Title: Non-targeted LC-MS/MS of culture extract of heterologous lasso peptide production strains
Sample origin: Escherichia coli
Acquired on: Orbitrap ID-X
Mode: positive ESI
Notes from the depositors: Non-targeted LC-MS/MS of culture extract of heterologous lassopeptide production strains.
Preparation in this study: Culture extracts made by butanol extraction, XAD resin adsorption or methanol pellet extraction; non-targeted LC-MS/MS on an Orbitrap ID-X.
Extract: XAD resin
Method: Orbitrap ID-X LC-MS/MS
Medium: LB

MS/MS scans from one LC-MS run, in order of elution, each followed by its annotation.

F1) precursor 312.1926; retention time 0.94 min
70.065	100	C4H8N+ pyrrolinium (proline/pyrrolidine immonium)
72.081	17	C4H10N+ valine immonium
98.060	5
116.071	15	C5H10NO2+
169.134	13	C9H17N2O+
197.129	5	C10H17N2O2+
213.124	35	C10H17N2O3+
Call: [M+H]+ of Val-pro-pro (C15H25N3O4); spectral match. CC(C)C(N)C(=O)N1CCCC1C(=O)N1CCCC1C(=O)O. Class: Organic Polymers / Polypeptides.

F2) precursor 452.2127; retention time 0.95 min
70.065	21	C4H8N+
84.081	8	C5H10N+
86.096	10	C5H12N+
155.043	8	C4H8N2NaO3+
165.027	49	C5H6N2NaO3+
225.085	11	C8H14N2NaO4+
233.090	41	C10H14N2NaO3+
234.085	8	C9H13N3NaO3+
235.069	7	C9H12N2NaO4+
244.166	6	C11H22N3O3+
250.117	18	C10H17N3NaO3+
262.080	13	C10H13N3NaO4+
268.127	67	C10H19N3NaO4+
322.101	13	C12H17N3NaO6+
365.180	59	C15H26N4NaO5+
390.212	10	C17H29N5NaO4+
434.201	12	C18H29N5NaO6+
452.212	100	precursor
Call: C18H31N5NaO7+; most likely C18H31N5O7 as [M+Na]+. No structure assigned. Class: Polypeptides.

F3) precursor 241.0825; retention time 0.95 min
56.049	4
58.065	2
70.065	8	C4H8N+
84.044	100	C4H6NO+
84.081	11	C5H10N+
86.096	2
110.071	5
130.050	19	C5H8NO3+
Call: The ion is C10H13N2O5+. Class: Carboxylic acids and derivatives.
Structure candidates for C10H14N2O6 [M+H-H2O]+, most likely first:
- 21% PyroGlu-Glu, O=C(O)CCC(NC(=O)C1CCC(=O)N1)C(=O)O
- 4% O=C(O)CCC1N=C(O)C(CCC(=O)O)N=C1O
- 3% NC(CCC(=O)O)C(=O)N1C(=O)CCC1C(=O)O (in silico)
- 72% other

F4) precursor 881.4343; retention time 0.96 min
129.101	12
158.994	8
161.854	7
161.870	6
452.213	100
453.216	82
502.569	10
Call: C36H62N10NaO14+; most likely C18H31N5O7 as [2M+Na]+. No structure assigned. Another ion of the same compound would help confirm this.

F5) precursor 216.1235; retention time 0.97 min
56.049	4
70.065	100	C4H8N+
71.068	49
72.081	9	C4H10N+
84.081	87	C5H10N+
85.065	3
86.060	5	C4H8NO+
86.096	7	C5H12N+
89.964	3
98.096	3
100.076	3
110.071	4
113.976	3
114.091	3
116.071	3
126.091	6	C7H12NO+
156.102	10	C8H14NO2+
216.124	12	precursor
Call: The ion is C10H18NO4+. Class: Carboxylic acids and derivatives.

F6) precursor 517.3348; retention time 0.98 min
84.081	83	C5H10N+
86.096	10	C5H12N+
101.107	8	C5H13N2+
129.102	100	C6H13N2O+
130.086	10	C6H12NO2+
147.113	20	C6H15N2O2+
195.113	7	C10H15N2O2+
197.165	14	C11H21N2O+
213.123	11	C10H17N2O3+
224.176	7	C12H22N3O+
240.134	20	C11H18N3O3+
242.186	8	C12H24N3O2+
258.145	60	C11H20N3O4+
276.156	44	C11H22N3O5+
353.218	7	C17H29N4O4+
371.229	10	C17H31N4O5+
389.240	21	C17H33N4O6+
517.334	44	precursor
Call: C23H45N6O7+; most likely C23H44N6O7 as [M+H]+. No structure assigned. Class: Polypeptides.

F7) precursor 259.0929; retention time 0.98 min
56.049	4	C3H6N+
67.054	3
70.065	4	C4H8N+
84.044	22	C4H6NO+
84.081	100	C5H10N+
85.065	3
86.096	13	C5H12N+
102.055	3
110.071	7
129.102	11	C6H13N2O+
130.050	4	C5H8NO3+
130.086	8	C6H12NO2+
147.113	3
Call: The ion is C10H15N2O6+. Class: Carboxylic acids and derivatives.
Structure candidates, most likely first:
- 12% .gamma.-Glutamyl-L-glutamic Acid, NC(CCC(=O)NC(CCC(=O)O)C(=O)O)C(=O)O as [M+H-H2O]+
- 6% Glu-glu, NC(CCC(=O)O)C(=O)NC(CCC(=O)O)C(=O)O as [M+H-H2O]+
- 5% PyroGlu-Glu, O=C(O)CCC(NC(=O)C1CCC(=O)N1)C(=O)O as [M+H]+
- 77% other

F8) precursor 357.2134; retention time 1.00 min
70.065	100	C4H8N+
72.081	23	C4H10N+
74.060	3
84.044	8	C4H6NO+
84.081	70	C5H10N+
86.096	15	C5H12N+
110.071	7
129.102	46	C6H13N2O+
130.086	64	C6H12NO2+
138.091	4
147.113	60	C6H15N2O2+
155.118	4
183.113	33	C9H15N2O2+
183.149	46
211.145	6
260.198	6
357.214	12	precursor
Call: Level 3: related to the [M+H]+ ion of PyroGlu-Pro-Lys, NCCCCC(NC(=O)C1CCCN1C(=O)C1CCC(=O)N1)C(=O)O, with +H2 (+2.0157 Da). 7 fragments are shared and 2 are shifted. Likely C16H28N4O5, observed as [M+H]+. The formula is firmer than the structure.

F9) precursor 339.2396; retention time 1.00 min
60.055	5
70.065	100	C4H8N+
71.068	2
72.081	3
84.044	3
84.081	34	C5H10N+
86.096	14	C5H12N+
110.071	16	C5H8N3+
112.087	2
115.086	2
116.070	2
129.102	82	C6H13N2O+
136.062	3
136.076	6	C8H10NO+
137.079	5
175.119	5	C6H15N4O2+
183.149	41	C10H19N2O+
211.144	7	C11H19N2O2+
Call: C17H31N4O3+; most likely C17H30N4O3 as [M+H]+. No structure assigned. Class: Carboxylic acids and derivatives.

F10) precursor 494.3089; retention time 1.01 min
70.065	44	C4H8N+
84.081	18	C5H10N+
110.071	41	C5H8N3+
129.102	84	C6H13N2O+
147.113	13	C6H15N2O2+
156.077	100	C6H10N3O2+
183.149	65	C10H19N2O+
211.144	18	C11H19N2O2+
231.125	12	C12H15N4O+
235.119	39	C11H15N4O2+
242.187	7	C12H24N3O2+
266.162	11	C12H20N5O2+
284.172	25	C12H22N5O3+
330.193	26	C17H24N5O2+
339.240	19	C17H31N4O3+
357.250	15	C17H33N4O4+
476.298	15	C23H38N7O4+
494.309	27	precursor
Call: C23H40N7O5+; most likely C23H39N7O5 as [M+H]+. No structure assigned. Class: Polypeptides.

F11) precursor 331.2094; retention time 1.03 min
60.056	10
70.065	100	C4H8N+
72.081	35	C4H10N+
74.060	8	C3H8NO+
84.044	14	C4H6NO+
84.081	88	C5H10N+
86.096	37	C5H12N+
98.096	7	C6H12N+
110.071	38	C5H8N3+
112.087	8	C5H10N3+
115.087	8	C5H11N2O+
116.071	10	C5H10NO2+
129.102	73	C6H13N2O+
130.086	8	C6H12NO2+
156.077	9	C6H10N3O2+
158.093	11	C6H12N3O2+
175.119	26	C6H15N4O2+
331.208	7	precursor
Call: C13H27N6O4+; most likely C13H26N6O4 as [M+H]+. No structure assigned.

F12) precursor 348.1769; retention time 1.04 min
69.070	8	C5H9+
70.065	44	C4H8N+
72.081	10	C4H10N+
74.060	9	C3H8NO+
84.044	10	C4H6NO+
84.081	81	C5H10N+
86.096	100	C5H12N+
102.055	10	C4H8NO2+
110.071	68	C5H8N3+
120.066	8	C4H10NO3+
129.102	43	C6H13N2O+
144.066	17	C6H10NO3+
166.054	9
217.083	24	C8H13N2O5+
217.108	8
235.093	14	C8H15N2O6+
235.120	20	C13H17NO3+•
330.194	16
Call: C14H26N3O7+; most likely C14H25N3O7 as [M+H]+. No structure assigned.
Structure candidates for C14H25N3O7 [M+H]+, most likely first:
- 15% Ile-Asp-Thr, CCC(C)C(N)C(=O)NC(CC(=O)O)C(=O)NC(C(=O)O)C(C)O
- 5% Leu-Asp-Thr, CC(C)CC(N)C(=O)NC(CC(=O)O)C(=O)NC(C(=O)O)C(C)O
- 80% other

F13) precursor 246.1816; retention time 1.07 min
55.054	14	C4H7+
56.049	2
70.065	28	C4H8N+
71.068	7
72.081	91	C4H10N+
84.081	100	C5H10N+
85.084	3
86.096	20	C5H12N+
110.071	4
129.102	32	C6H13N2O+
130.086	58	C6H12NO2+
133.061	2
147.113	36	C6H15N2O2+
Call: C11H24N3O3+; most likely C11H23N3O3 as [M+H]+. No structure assigned. Class: Carboxylic acids and derivatives.
Structure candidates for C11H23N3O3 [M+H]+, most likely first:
- 30% Valyllysine, CC(C)C(N)C(=O)NC(CCCCN)C(=O)O
- 70% other

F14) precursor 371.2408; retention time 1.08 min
70.065	100	C4H8N+
72.081	8	C4H10N+
84.081	24	C5H10N+
86.096	13	C5H12N+
110.071	19	C5H8N3+
112.087	16	C5H10N3+
112.112	8
129.102	15
156.077	7
157.109	17	C6H13N4O+
169.134	12	C9H17N2O+
175.119	27	C6H15N4O2+
215.139	22	C10H19N2O3+
235.120	6
254.161	9	C11H20N5O2+
255.146	7	C11H19N4O3+
272.172	6	C11H22N5O3+
371.240	18	precursor
Call: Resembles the [M+H]+ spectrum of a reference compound (CCC(C)C(N)C(=O)N1CCCC1C(=O)NC(CCCN=C(N)N)C(=O)O, m/z 385.2558); the precursor differs by -CH2. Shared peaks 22, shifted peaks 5. So [M+H]+ of C16H30N6O4. The formula is firmer than the structure.

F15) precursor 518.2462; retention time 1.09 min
70.065	41	C4H8N+
84.081	63	C5H10N+
86.096	26	C5H12N+
110.071	85	C5H8N3+
129.102	100	C6H13N2O+
147.113	9	C6H15N2O2+
155.093	46	C6H11N4O+
156.077	52	C6H10N3O2+
175.119	11	C6H15N4O2+
187.108	35	C8H15N2O3+
201.124	10	C9H17N2O3+
216.135	13	C9H18N3O3+
235.119	49	C11H15N4O2+
248.114	12	C11H14N5O2+
249.098	39	C11H13N4O3+
253.129	72	C11H17N4O3+
266.125	71	C11H16N5O3+
278.150	9	C14H20N3O3+
Call: C22H32N9O6+; most likely C22H31N9O6 as [M+H]+. No structure assigned. Class: Carboxylic acids and derivatives.
Structure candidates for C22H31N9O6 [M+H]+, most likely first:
- 21% NC(=O)CCC(NC(=O)C(N)Cc1cnc[nH]1)C(=O)N1CCCC1C(=O)NC(Cc1cnc[nH]1)C(=O)O (in silico)
- 79% other

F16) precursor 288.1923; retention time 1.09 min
60.056	25
70.065	100	C4H8N+
72.081	5	C4H10N+
84.081	11	C5H10N+
86.096	29	C5H12N+
98.060	3
110.071	3
112.087	12	C5H10N3+
114.091	4
115.087	5	C5H11N2O+
116.071	9	C5H10NO2+
129.102	4
130.098	3
156.113	5	C7H14N3O+
158.093	7	C6H12N3O2+
175.119	40
229.155	3
271.177	5
Call: C13H26N3O4+; most likely C13H25N3O4 as [M+H]+. No structure assigned.

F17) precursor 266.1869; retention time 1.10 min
56.050	3
67.054	3
69.070	2
70.065	21	C4H8N+
72.081	6	C4H10N+
84.081	100	C5H10N+
85.065	3
86.096	21	C5H12N+
110.071	10	C5H8N3+
121.065	3
129.102	7	C6H13N2O+
130.086	7	C6H12NO2+
136.076	4	C8H10NO+
137.107	100	C8H13N2+
151.123	8	C9H15N2+
205.170	6	C13H21N2+
221.165	61	C13H21N2O+
266.187	34	precursor
Call: C14H24N3O2+ fits the precursor and fragments; [M+H]+ of C14H23N3O2. Structure not assigned.

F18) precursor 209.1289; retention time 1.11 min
67.054	5	C5H7+
70.065	100	C4H8N+
84.081	59	C5H10N+
97.076	4
98.060	7	C5H8NO+
110.071	2
112.076	8	C6H10NO+
125.071	90	C6H9N2O+
136.112	3
154.074	17	C7H10N2O2+•
181.134	7	C10H17N2O+
209.129	34	precursor
Call: The ion is C11H17N2O2+. Class: Carboxylic acids and derivatives.

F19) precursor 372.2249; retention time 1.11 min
70.065	100	C4H8N+
83.060	17	C4H7N2+
84.044	12	C4H6NO+
84.081	41	C5H10N+
86.096	8	C5H12N+
110.071	6	C5H8N3+
129.102	29	C6H13N2O+
130.086	22	C6H12NO2+
147.113	19	C6H15N2O2+
180.113	30	C9H14N3O+
181.097	23	C9H13N2O2+
208.108	41	C10H14N3O2+
209.092	12	C10H13N2O3+
226.119	10	C10H16N3O3+
226.155	5
244.166	9	C11H22N3O3+
354.213	13	C16H28N5O4+
355.197	16	C16H27N4O5+
Call: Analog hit: glutaminylleucyllysine | CC(C)CC(NC(=O)C(N)CCC(N)=O)C(=O)NC(CCCCN)C(=O)O | [M+H]+ | delta -16.0313 | -CH4. 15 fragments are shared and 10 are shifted. So [M+H]+ of C16H29N5O5. The scaffold is a hypothesis.

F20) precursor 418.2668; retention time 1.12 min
70.065	17	C4H8N+
72.081	6	C4H10N+
74.060	5	C3H8NO+
84.044	5	C4H6NO+
84.080	72	C5H10N+
86.096	19	C5H12N+
101.107	4	C5H13N2+
110.071	12	C5H8N3+
129.102	100	C6H13N2O+
156.077	6	C6H10N3O2+
175.119	4	C6H15N4O2+
177.087	7	C6H13N2O4+
186.124	4	C8H16N3O2+
187.144	4	C9H19N2O2+
197.165	8	C11H21N2O+
224.176	5	C12H22N3O+
242.187	11	C12H24N3O2+
418.268	7	precursor
Call: C18H36N5O6+; most likely C18H35N5O6 as [M+H]+. No structure assigned. Class: Polypeptides.

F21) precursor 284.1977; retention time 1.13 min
70.065	100	C4H8N+
72.081	15	C4H10N+
84.081	91	C5H10N+
86.096	45	C5H12N+
110.071	82	C5H8N3+
110.096	15	C7H12N+
129.102	21	C6H13N2O+
130.086	10	C6H12NO2+
137.107	9	C8H13N2+
138.091	23	C8H12NO+
152.057	9
155.118	13	C8H15N2O+
156.077	20	C6H10N3O2+
171.113	10	C8H15N2O2+
221.165	17	C13H21N2O+
239.176	50	C13H23N2O2+
266.187	9	C14H24N3O2+
284.197	39	precursor
Call: Ion formula probably C14H26N3O3+.

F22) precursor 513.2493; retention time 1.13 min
70.065	39	C4H8N+
84.081	15	C5H10N+
86.097	20	C5H12N+
110.071	48	C5H8N3+
129.102	17	C6H13N2O+
156.077	100	C6H10N3O2+
181.097	19	C9H13N2O2+
183.150	20	C10H19N2O+
235.119	28	C11H15N4O2+
245.096	23
253.166	18	C12H21N4O2+
254.161	22	C11H20N5O2+
269.161	18	C12H21N4O3+
294.182	21	C15H24N3O3+
330.193	14	C17H24N5O2+
358.181	32
449.251	12	C21H33N6O5+
513.248	14	precursor
Call: C22H37N6O6S+; most likely C22H36N6O6S as [M+H]+. No structure assigned. Class: Polypeptides.

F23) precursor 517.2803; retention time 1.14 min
70.065	29	C4H8N+
84.081	18	C5H10N+
86.096	3
101.107	3
110.071	5	C5H8N3+
127.087	24	C6H11N2O+
129.102	26	C6H13N2O+
130.086	9	C6H12NO2+
141.102	7	C7H13N2O+
147.113	22	C6H15N2O2+
169.098	3
175.090	26	C7H15N2OS+
203.085	13
226.156	21	C11H20N3O2+
244.166	100	C11H22N3O3+
274.123	3
315.204	19
517.285	21	precursor
Call: C22H41N6O6S+; most likely C22H40N6O6S as [M+H]+. No structure assigned. Class: Polypeptides.
Structure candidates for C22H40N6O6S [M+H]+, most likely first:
- 19% CSCCC(NC(=O)C(C)N)C(=O)NC(C)C(=O)N1CCCC1C(=O)NC(CCCCN)C(=O)O (in silico)
- 81% other

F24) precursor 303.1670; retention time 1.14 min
60.056	11
70.065	100	C4H8N+
71.069	7
72.081	22	C4H10N+
84.044	7	C4H6NO+
84.081	49	C5H10N+
86.096	45	C5H12N+
89.042	15
110.071	38	C5H8N3+
111.075	8
112.087	9	C5H10N3+
116.071	10	C5H10NO2+
129.102	40	C6H13N2O+
130.086	12	C6H12NO2+
147.113	8	C6H15N2O2+
158.092	6	C6H12N3O2+
175.119	19	C6H15N4O2+
245.125	12	C9H17N4O4+
Call: C12H23N4O5+; most likely C12H22N4O5 as [M+H]+. No structure assigned.

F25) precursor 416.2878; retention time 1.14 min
70.065	53	C4H8N+
72.081	38	C4H10N+
84.081	57	C5H10N+
86.096	74	C5H12N+
110.071	14	C5H8N3+
129.102	75	C6H13N2O+
130.086	17	C6H12NO2+
136.076	11
141.102	11	C7H13N2O+
147.113	22	C6H15N2O2+
156.077	14	C6H10N3O2+
185.165	48	C10H21N2O+
186.124	26	C8H16N3O2+
187.108	10	C8H15N2O3+
204.135	100	C8H18N3O3+
226.156	8
317.220	10
416.289	17	precursor
Call: Level 3: related to the [M+H]+ ion of leucylvalyllysine, CC(C)CC(N)C(=O)NC(C(=O)NC(CCCCN)C(=O)O)C(C)C, with +C2H3NO (+57.0215 Da). 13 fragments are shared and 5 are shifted. That gives C19H37N5O5 ([M+H]+). The formula is firmer than the structure.

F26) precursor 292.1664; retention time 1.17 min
70.065	12	C4H8N+
84.081	100	C5H10N+
85.040	81	C3H5N2O+
86.096	7	C5H12N+
107.049	63	C7H7O+
112.076	29	C6H10NO+
113.034	10	C4H5N2O2+
129.102	27	C6H13N2O+
136.076	78	C8H10NO+
141.102	6	C7H13N2O+
146.060	35	C9H8NO+
163.087	9	C9H11N2O+
169.097	19	C8H13N2O2+
191.081	8	C10H11N2O2+
202.123	14	C13H16NO+
247.144	20	C14H19N2O2+
275.139	60	C15H19N2O3+
292.166	20	precursor
Call: The ion is C15H22N3O3+. Class: Carboxylic acids and derivatives.

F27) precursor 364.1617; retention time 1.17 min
70.065	97	C4H8N+
84.044	11	C4H6NO+
84.081	4	C5H10N+
86.096	3
95.060	2
110.071	61	C5H8N3+
129.102	3
156.077	100	C6H10N3O2+
181.097	24	C9H13N2O2+
191.081	7	C10H11N2O2+
209.092	8	C10H13N2O3+
235.119	3
364.161	7	precursor
Call: C16H22N5O5+; most likely C16H21N5O5 as [M+H]+. No structure assigned. Class: Polypeptides.
Structure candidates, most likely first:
- 17% O=C1CCC(C(=O)N2CCCC2C(=O)NC(Cc2cnc[nH]2)C(=O)O)N1 as [M+H]+ (in silico)
- 8% NC(CCC(=O)O)C(=O)N1CCCC1C(=O)NC(Cc1cnc[nH]1)C(=O)O as [M+H-H2O]+
- 3% O=C1CCC(C(=O)NC(CC2C=NC=N2)C(=O)N2CCCC2C(=O)O)N1 as [M+H]+
- 72% other

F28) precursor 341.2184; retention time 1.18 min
70.065	100	C4H8N+ pyrrolinium (proline/pyrrolidine immonium)
84.081	23	C5H10N+
98.060	14	C5H8NO+
101.107	3	C5H13N2+
110.071	7	C5H8N3+
111.075	3
126.055	6	C6H8NO2+
129.102	20	C6H13N2O+
130.086	14	C6H12NO2+
147.113	24	C6H15N2O2+
167.118	3	C9H15N2O+
195.113	3	C10H15N2O2+
209.129	2	C11H17N2O2+
213.124	3	C10H17N2O3+
226.156	13	C11H20N3O2+
228.117	2
244.166	51	C11H22N3O3+
341.219	13	precursor
Call: [M+H]+ of prolylprolyllysine (C16H28N4O4); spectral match. NCCCCC(NC(=O)C1CCCN1C(=O)C1CCCN1)C(=O)O A positional isomer or stereoisomer could give the same spectrum. (Organic Polymers > Polypeptides)

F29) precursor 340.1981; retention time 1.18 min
86.096	14	C5H12N+
110.071	100	C5H8N3+
138.066	2	C6H8N3O+
156.077	5	C6H10N3O2+
166.061	19	C7H8N3O2+
178.134	6	C10H16N3+
181.109	3	C8H13N4O+
209.104	10	C9H13N4O2+
223.156	6	C11H19N4O+
227.114	30	C9H15N4O3+
234.124	10
251.151	14	C12H19N4O2+
Call: Level 3: related to the [M+H]+ ion of Histidinyl-Isoleucine, CCC(C)C(NC(=O)C(N)Cc1cnc[nH]1)C(=O)O, with +C3H5NO (+71.0371 Da). 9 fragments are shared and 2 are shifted. That gives C15H25N5O4 ([M+H]+). Likely change: an alanine-size residue added. The formula is firmer than the structure.
